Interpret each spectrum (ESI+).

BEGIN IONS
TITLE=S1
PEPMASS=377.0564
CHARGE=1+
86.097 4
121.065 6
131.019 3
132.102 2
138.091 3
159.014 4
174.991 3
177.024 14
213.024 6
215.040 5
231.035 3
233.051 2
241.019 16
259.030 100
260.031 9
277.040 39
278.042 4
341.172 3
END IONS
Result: C18H12F3N2O2S+ fits the precursor and fragments; [M+H]+ of C18H11F3N2O2S. Structure not assigned. Retention time: 0.4 min.
Assigned peaks: m/z 121.065 C8H9O+

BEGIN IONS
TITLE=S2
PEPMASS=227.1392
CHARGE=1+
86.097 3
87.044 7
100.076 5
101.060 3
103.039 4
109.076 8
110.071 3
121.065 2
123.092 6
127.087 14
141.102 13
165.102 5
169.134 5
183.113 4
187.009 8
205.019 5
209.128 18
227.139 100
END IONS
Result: Best ion formula, uncertain: C11H19N2O3+. (p = 0.81). Retention time: 0.4 min.
Assigned peaks: m/z 227.139 C11H19N2O3+ precursor | m/z 209.128 C11H17N2O2+ (loss of H2O) | m/z 183.113 C9H15N2O2+ (loss of C2H4O) | m/z 169.134 C9H17N2O+ (loss of C2H2O2) | m/z 165.102 C9H13N2O+ (loss of C2H6O2) | m/z 141.102 C7H13N2O+ (loss of C4H6O2) | m/z 127.087 C6H11N2O+ | m/z 123.092 C7H11N2+ | m/z 121.065 C8H9O+ | m/z 109.076 C6H9N2+ | m/z 103.039 C4H7O3+ | m/z 101.060 C5H9O2+ | m/z 100.076 C5H10NO+ | m/z 87.044 C4H7O2+ | m/z 86.097 C5H12N+

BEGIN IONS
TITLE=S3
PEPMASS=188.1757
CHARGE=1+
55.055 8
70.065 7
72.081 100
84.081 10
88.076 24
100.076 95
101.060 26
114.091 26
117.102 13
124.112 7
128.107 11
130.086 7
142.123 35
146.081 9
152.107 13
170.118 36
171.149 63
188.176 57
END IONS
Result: C9H22N3O+; most likely C9H21N3O as [M+H]+. No structure assigned. Class: Carboximidic acids and derivatives. (p = 0.99). Retention time: 0.3 min.
Ranked candidates for C9H21N3O [M+H]+: N1-Acetylspermidine, CC(=O)NCCCNCCCCN: 0.28 | not listed: 0.72
Assigned peaks: m/z 188.176 C9H22N3O+ precursor | m/z 171.149 C9H19N2O+ (loss of NH3) | m/z 142.123 C8H16NO+ (loss of CH6N2) | m/z 128.107 C7H14NO+ (loss of C2H8N2) | m/z 124.112 C8H14N+ (loss of CH8N2O) | m/z 117.102 C5H13N2O+ (loss of C4H9N) | m/z 114.091 C6H12NO+ (loss of C3H10N2) | m/z 100.076 C5H10NO+ (loss of C4H12N2) | m/z 88.076 C4H10NO+ | m/z 84.081 C5H10N+ | m/z 72.081 C4H10N+ | m/z 70.065 C4H8N+ | m/z 55.055 C4H7+

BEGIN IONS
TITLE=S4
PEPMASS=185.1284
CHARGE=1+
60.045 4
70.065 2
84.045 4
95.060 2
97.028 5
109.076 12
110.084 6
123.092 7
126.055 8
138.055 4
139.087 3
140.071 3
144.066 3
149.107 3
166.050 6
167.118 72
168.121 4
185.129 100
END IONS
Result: Composition C9H17N2O2+; not identified further. (p = 0.98). Retention time: 0.4 min.
Assigned peaks: m/z 185.129 C9H17N2O2+ precursor | m/z 167.118 C9H15N2O+ (loss of H2O) | m/z 139.087 C7H11N2O+ (loss of C2H6O) | m/z 126.055 C6H8NO2+ (loss of C3H9N) | m/z 123.092 C7H11N2+ (loss of C2H6O2) | m/z 109.076 C6H9N2+ (loss of C3H8O2) | m/z 97.028 C5H5O2+ (loss of C4H12N2) | m/z 84.045 C4H6NO+ | m/z 60.045 C2H6NO+

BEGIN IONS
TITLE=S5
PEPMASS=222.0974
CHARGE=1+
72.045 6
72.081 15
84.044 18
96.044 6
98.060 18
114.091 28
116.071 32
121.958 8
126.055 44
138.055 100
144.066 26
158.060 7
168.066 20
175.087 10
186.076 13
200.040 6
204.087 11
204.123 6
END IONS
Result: C8H16NO6+; most likely C8H15NO6 as [M+H]+. No structure assigned. Class: Organooxygen compounds. (p = 0.97). Retention time: 0.4 min.
Assigned peaks: m/z 204.087 C8H14NO5+ (loss of H2O) | m/z 186.076 C8H12NO4+ (loss of 2 H2O) | m/z 168.066 C8H10NO3+ (loss of 3 H2O) | m/z 144.066 C6H10NO3+ (loss of C2H6O3) | m/z 138.055 C7H8NO2+ (loss of CH8O4) | m/z 126.055 C6H8NO2+ (loss of C2H8O4) | m/z 116.071 C5H10NO2+ | m/z 114.091 C6H12NO+ | m/z 98.060 C5H8NO+ | m/z 96.044 C5H6NO+ | m/z 84.044 C4H6NO+ | m/z 72.081 C4H10N+ | m/z 72.045 C3H6NO+

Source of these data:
Source: Homo sapiens
MS platform: Q Exactive
Study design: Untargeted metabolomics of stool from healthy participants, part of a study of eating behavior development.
Material: stool
Extract: ethanol-water (9:1)
Method: C18 RP-UHPLC, Q Exactive, positive mode
Clinical group: healthy
Project: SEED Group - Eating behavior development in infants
